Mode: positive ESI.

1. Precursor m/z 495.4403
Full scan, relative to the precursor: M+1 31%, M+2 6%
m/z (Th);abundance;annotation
55.0547;1177;C4H7+
57.0704;10000;C4H9+
67.0546;1647;C5H7+
69.0704;1591;C5H9+
71.0857;8179;C5H11+
81.0701;4800;C6H9+
83.0857;4275;C6H11+
85.1014;7075;C6H13+
91.9532;6206;
95.0858;9482;C7H11+
97.1016;2183;C7H13+
109.1016;5601;C8H13+
123.1174;3530;C9H15+
183.1750;4563;C12H23O+
208.1275;1697;
495.4425;7358;C31H59O4+ (precursor)
Result: Ion formula C31H59O4+; adduct and structure open. Possibly formed in the source. Elutes at 6.3 min. Collision energy 27.5.

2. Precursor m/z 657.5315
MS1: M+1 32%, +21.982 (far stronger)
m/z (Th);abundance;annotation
86.0968;972;C5H12N+
91.9480;520;
91.9541;847;
104.1073;482;C5H14NO+
184.0740;10000;C5H15NO4P+
617.4299;508;
Result: C37H74N2O5P+; most likely C37H75N2O6P as [M+H-H2O]+. No structure assigned. Elutes at 7.0 min. Collision energy 27.5.

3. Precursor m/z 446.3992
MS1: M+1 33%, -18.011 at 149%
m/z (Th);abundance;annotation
91.9493;1488;
99.8864;595;
165.8593;641;
293.8339;756;
428.3902;10000;C29H50NO+ loss of H2O
Result: Ion formula C29H52NO2+; adduct and structure open. Elutes at 6.4 min. Collision energy 27.5.

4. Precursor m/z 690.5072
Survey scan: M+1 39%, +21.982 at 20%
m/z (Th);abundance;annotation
91.9486;535;
184.0740;10000;C5H15NO4P+
Result: Fragments are those of a phosphatidylcholine. Mass fits PC 29:1, C37H72NO8P, as [M+H]+. Elutes at 6.6 min. Collision energy 27.5.

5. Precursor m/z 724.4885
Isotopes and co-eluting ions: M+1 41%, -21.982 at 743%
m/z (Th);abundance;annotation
86.0967;3188;C5H12N+
91.9508;504;
109.1017;419;C8H13+
146.9822;10000;C2H5NaO4P+
184.0745;485;
519.4425;2255;
541.4250;5093;
665.4187;933;C35H63NaO8P+ loss of C3H9N
Result: Ion formula C38H72NNaO8P+; adduct and structure open. Elutes at 6.2 min. Collision energy 27.5.

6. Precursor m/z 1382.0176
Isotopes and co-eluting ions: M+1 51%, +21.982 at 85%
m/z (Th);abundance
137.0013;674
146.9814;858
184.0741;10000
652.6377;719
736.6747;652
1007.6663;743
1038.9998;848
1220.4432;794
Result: Not annotated. Elutes at 7.2 min. Collision energy 27.5.

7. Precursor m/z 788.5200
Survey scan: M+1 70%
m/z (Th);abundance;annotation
67.0546;1098;C5H7+
79.0546;866;C6H7+
81.0700;1109;C6H9+
86.0966;829;C5H12N+
91.0546;1932;C7H7+
91.9516;3662;
93.0702;1312;C7H9+
95.0858;936;C7H11+
119.0859;1100;C9H11+
121.1016;853;C9H13+
131.0867;786;C10H11+
133.1019;990;C10H13+
184.0740;10000;
203.1804;919;C15H23+
205.1132;845;
361.2763;1307;C23H37O3+
421.4980;782;
647.5073;1355;
Result: Ion formula C40H80KNO9P+; adduct and structure open. This ion alone may not settle the call. Elutes at 7.8 min. Collision energy 27.5.

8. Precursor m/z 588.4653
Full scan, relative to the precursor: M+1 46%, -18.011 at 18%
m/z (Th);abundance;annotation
91.9485;3298;
91.9536;3752;
124.0070;4287;C2H6NO3S+
200.8007;3328;
250.1781;5303;
251.1821;4033;
334.2422;10000;C17H36NO3S+
352.2528;5142;C17H38NO4S+
454.8308;3599;
570.4488;4736;
Result: Ion formula C33H66NO5S+; adduct and structure open. Elutes at 6.3 min. Collision energy 27.5.

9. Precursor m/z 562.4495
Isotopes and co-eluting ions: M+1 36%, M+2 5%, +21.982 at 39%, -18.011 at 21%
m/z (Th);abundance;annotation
59.9796;864;
62.8857;792;
76.9348;1030;
91.9529;2720;
95.0858;818;C7H11+
109.1017;1214;C8H13+
124.0072;3484;C2H6NO3S+
320.2264;10000;C16H34NO3S+
334.2425;6396;C17H36NO3S+
338.2375;6470;C16H36NO4S+
352.2532;2546;C17H38NO4S+
Result: C31H64NO5S+; most likely C31H63NO5S as [M+H]+. No structure assigned. Elutes at 6.1 min. Collision energy 27.5.
Ranked candidates for C31H63NO5S [M+H]+: 3-hydroxy-2-(tetradecanoylamino)heptadecane-1-sulfonic acid, CCCCCCCCCCCCCCC(O)C(CS(=O)(=O)O)NC(=O)CCCCCCCCCCCCC, p=0.25; 3-hydroxy-2-(pentadecanoylamino)hexadecane-1-sulfonic acid, CCCCCCCCCCCCCCC(=O)NC(CS(=O)(=O)O)C(O)CCCCCCCCCCCCC, p=0.16; other, p=0.59

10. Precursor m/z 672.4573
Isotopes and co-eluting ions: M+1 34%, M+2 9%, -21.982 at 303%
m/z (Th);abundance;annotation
86.0967;2932;C5H12N+
146.9822;10000;C2H5NaO4P+
467.4108;2808;
489.3925;3174;
613.3859;947;C31H59NaO8P+ loss of C3H9N
672.4569;408;C34H68NNaO8P+ (precursor)
Result: Ion formula C34H68NNaO8P+; adduct and structure open. Likely class: Glycerophospholipids. Elutes at 5.8 min. Collision energy 27.5.

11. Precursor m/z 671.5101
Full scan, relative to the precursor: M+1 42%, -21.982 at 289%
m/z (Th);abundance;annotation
52.0282;597;
86.0968;3342;C5H12N+
87.0730;762;
91.9507;2419;
103.8966;688;
144.0856;721;
146.9823;5347;C2H5NaO4P+
283.0854;946;
366.2797;870;
447.8288;999;
466.4633;1864;C30H60NO2+
488.4459;10000;
612.4406;4207;C32H64NNaO6P+ loss of C3H9N
Result: C35H73N2NaO6P+; most likely C35H73N2O6P as [M+Na]+. No structure assigned. Elutes at 6.1 min. Collision energy 27.5.

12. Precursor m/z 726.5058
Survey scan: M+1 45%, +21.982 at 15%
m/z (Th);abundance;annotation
184.0740;10000;C5H15NO4P+
Result: C40H73NO8P+; most likely C40H72NO8P as [M+H]+. No structure assigned. Elutes at 6.0 min. Collision energy 27.5.

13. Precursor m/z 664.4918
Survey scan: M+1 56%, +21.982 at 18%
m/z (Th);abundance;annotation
91.9497;634;
184.0739;10000;C5H15NO4P+
Result: PC 27:0, C35H70NO8P, [M+H]+; phosphatidylcholine by its class-specific fragments. Elutes at 6.4 min. Collision energy 27.5.

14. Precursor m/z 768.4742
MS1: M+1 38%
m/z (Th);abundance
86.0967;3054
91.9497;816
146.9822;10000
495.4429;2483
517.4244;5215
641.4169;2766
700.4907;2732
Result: Unknown. Elutes at 7.0 min. Collision energy 27.5.

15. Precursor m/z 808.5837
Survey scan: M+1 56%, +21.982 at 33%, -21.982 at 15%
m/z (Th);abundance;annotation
86.0967;547;C5H12N+
91.9484;535;
91.9544;572;
184.0739;10000;C5H15NO4P+
Result: Fragments are those of a phosphatidylcholine. Mass fits PC 38:5, C46H82NO8P, as [M+H]+. Only the total of carbons and double bonds is known. Elutes at 7.0 min. Collision energy 27.5.

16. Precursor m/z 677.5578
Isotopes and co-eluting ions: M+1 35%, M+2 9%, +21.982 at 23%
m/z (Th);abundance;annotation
184.0740;10000;C5H15NO4P+
Result: C37H78N2O6P+; most likely C37H77N2O6P as [M+H]+. No structure assigned. Elutes at 7.5 min. Collision energy 27.5.

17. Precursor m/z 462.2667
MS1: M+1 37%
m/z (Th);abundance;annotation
126.0223;8110;C2H8NO3S+
145.1015;850;C11H13+
147.1173;1052;C11H15+
159.1173;3481;C12H15+
161.1330;2566;C12H17+
173.1328;1144;C13H17+
175.1487;1249;C13H19+
185.1331;1614;C14H17+
199.1484;2135;C15H19+
208.0644;3105;C7H14NO4S+
209.1324;899;C16H17+
213.1640;2057;C16H21+
227.1441;1126;C16H19O+
227.1783;880;C17H23+
241.1590;878;C17H21O+
319.2424;3704;C24H31+
337.2530;7905;C24H33O+
462.2684;10000;C26H40NO4S+ (precursor)
Result: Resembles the [M+H-2H2O]+ spectrum of taurohyocholic acid (CC(CCC(=O)NCCS(=O)(=O)O)C1CCC2C3C(O)C(O)C4CC(O)CCC4(C)C3CCC12C, m/z 480.2778); the precursor differs by -H2O. That gives C26H40NO4S+. The link is tentative. Elutes at 5.8 min. Collision energy 27.5.

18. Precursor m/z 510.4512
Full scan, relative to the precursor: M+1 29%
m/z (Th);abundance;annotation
60.0812;1759;C3H10N+
85.0287;10000;C4H5O2+
91.9489;2075;
91.9550;1387;
104.1075;1196;C5H14NO+
113.8412;643;
382.4651;656;
390.3864;951;
510.4543;6401;C31H60NO4+ (precursor)
Result: Ion formula C31H60NO4+; adduct and structure open. Elutes at 5.6 min. Collision energy 27.5.

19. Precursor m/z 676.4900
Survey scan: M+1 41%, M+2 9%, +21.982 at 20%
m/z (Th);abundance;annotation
184.0740;10000;C5H15NO4P+
Result: Lipid PC 28:1 (C36H70NO8P, [M+H]+); chains and positions are not fixed. Elutes at 6.0 min. Collision energy 27.5.

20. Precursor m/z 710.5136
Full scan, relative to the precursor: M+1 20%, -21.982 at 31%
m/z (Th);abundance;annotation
78.9089;981;
91.9491;2494;
91.9551;1709;
127.8561;1060;
184.0749;1292;
626.4708;1271;C39H65NO3P+ loss of CH8O4
710.5198;10000;C40H73NO7P+ (precursor)
Result: ether phosphatidylcholine; PC O-32:5; C40H72NO7P; [M+H]+. Only the total of carbons and double bonds is known. Elutes at 7.0 min. Collision energy 27.5.

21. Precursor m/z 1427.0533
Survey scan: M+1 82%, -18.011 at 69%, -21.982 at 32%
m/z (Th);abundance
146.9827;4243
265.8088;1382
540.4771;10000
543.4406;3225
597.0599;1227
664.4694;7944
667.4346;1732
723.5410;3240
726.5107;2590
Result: Unassigned. Elutes at 7.2 min. Collision energy 27.5.

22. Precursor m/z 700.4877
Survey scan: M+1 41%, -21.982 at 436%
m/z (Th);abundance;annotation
86.0967;2927;C5H12N+
91.9500;538;
146.9823;10000;C2H5NaO4P+
184.0746;464;
211.2067;454;C14H27O+
495.4427;2250;
516.4684;448;
517.4146;2415;
641.4221;871;C33H63NaO8P+ loss of C3H9N
Result: Lipid PC 28:0 (C36H72NO8P, [M+Na]+); chains and positions are not fixed. Elutes at 6.9 min. Collision energy 27.5.

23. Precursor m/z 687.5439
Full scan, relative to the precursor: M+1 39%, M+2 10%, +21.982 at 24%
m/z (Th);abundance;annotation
86.0966;626;C5H12N+
91.9492;710;
91.9540;872;
128.9477;587;
184.0738;10000;C5H15NO4P+
269.8419;620;
343.9749;561;
417.2186;557;
Result: sphingomyelin; SM 33:2;O2; C38H75N2O6P; [M+H]+. Sum composition; the individual chains are not resolved. Elutes at 6.6 min. Collision energy 27.5.

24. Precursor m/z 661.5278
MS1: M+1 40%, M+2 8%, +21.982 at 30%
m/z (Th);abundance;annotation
184.0740;10000;C5H15NO4P+
Result: C36H74N2O6P+; most likely C36H73N2O6P as [M+H]+. No structure assigned. Elutes at 6.2 min. Collision energy 27.5.

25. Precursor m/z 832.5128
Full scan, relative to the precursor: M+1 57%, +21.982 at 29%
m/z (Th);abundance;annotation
67.0546;3486;C5H7+
79.0545;4077;C6H7+
81.0703;5493;C6H9+
91.0544;8032;C7H7+
91.9518;4612;
93.0703;4404;C7H9+
95.0858;6592;C7H11+
105.0704;5713;C8H9+
107.0858;4089;C8H11+
119.0860;7720;C9H11+
121.1016;3535;C9H13+
131.0864;2952;C10H11+
133.1017;4871;C10H13+
145.1016;3076;C11H13+
184.0739;10000;
203.1803;7012;C15H23+
361.2762;8008;C23H37O3+
647.5048;4370;
Result: phosphatidylserine; PS 40:8; C46H74NO10P; [M+H]+. Elutes at 6.8 min. Collision energy 27.5.

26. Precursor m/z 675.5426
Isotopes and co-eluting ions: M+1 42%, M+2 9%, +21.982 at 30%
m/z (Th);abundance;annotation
184.0740;10000;C5H15NO4P+
Result: C37H76N2O6P+; most likely C37H75N2O6P as [M+H]+. No structure assigned. Elutes at 7.1 min. Collision energy 27.5.

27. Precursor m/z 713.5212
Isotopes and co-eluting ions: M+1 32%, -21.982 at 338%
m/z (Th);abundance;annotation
86.0968;1738;C5H12N+
91.9500;1066;
146.9821;893;C2H5NaO4P+
173.0532;626;
525.2905;590;
530.4573;10000;
548.7324;551;
654.4489;4292;C34H66NNaO7P+ loss of C3H9N
Result: Lipid SM 32:1;O3 (C37H75N2O7P, [M+Na]+); chains and positions are not fixed. Elutes at 6.4 min. Collision energy 27.5.

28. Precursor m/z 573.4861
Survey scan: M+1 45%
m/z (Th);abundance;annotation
57.0704;6929;C4H9+
67.0545;2673;C5H7+
69.0703;3425;C5H9+
71.0858;6143;C5H11+
79.0544;2974;C6H7+
81.0701;7363;C6H9+
83.0858;2588;C6H11+
85.1014;2756;C6H13+
91.9485;2913;
91.9544;3140;
93.0703;7271;C7H9+
95.0860;9258;C7H11+
107.0860;3884;C8H11+
109.1020;3884;C8H13+
121.1017;4126;C9H13+
135.1176;2280;C10H15+
313.2739;10000;C19H37O3+
573.4865;2949;C37H65O4+ (precursor)
Result: Tentative composition C37H65O4+. Elutes at 7.5 min. Collision energy 27.5.

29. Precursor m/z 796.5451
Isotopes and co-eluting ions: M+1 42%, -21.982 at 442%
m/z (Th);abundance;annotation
86.0968;5508;C5H12N+
89.0603;917;
91.9505;3584;
91.9557;1003;
146.9823;9067;C2H5NaO4P+
184.0739;10000;
192.9761;1200;
441.1081;917;
465.2355;1571;
523.4768;1017;C33H63O4+
545.4445;1786;
591.5044;1521;
613.4819;9736;
669.4382;1437;
728.5135;1028;
737.4730;2415;C39H71NaO9P+ loss of C3H9N
Result: Ion formula C42H80NNaO9P+; adduct and structure open. This ion alone may not settle the call. Elutes at 7.3 min. Collision energy 27.5.

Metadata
Organism or sample type: Mus musculus
MS platform: Thermo Q Exactive Orbitrap
Treatment: vehicle
Material: blood plasma
Medium: linoleic acid-enriched diet
This injection: chromatography: Reversed phase; Thermo Acclaim C30 (150 x 2.1mm,3um); sample source: Plasma; diet: LA
Project: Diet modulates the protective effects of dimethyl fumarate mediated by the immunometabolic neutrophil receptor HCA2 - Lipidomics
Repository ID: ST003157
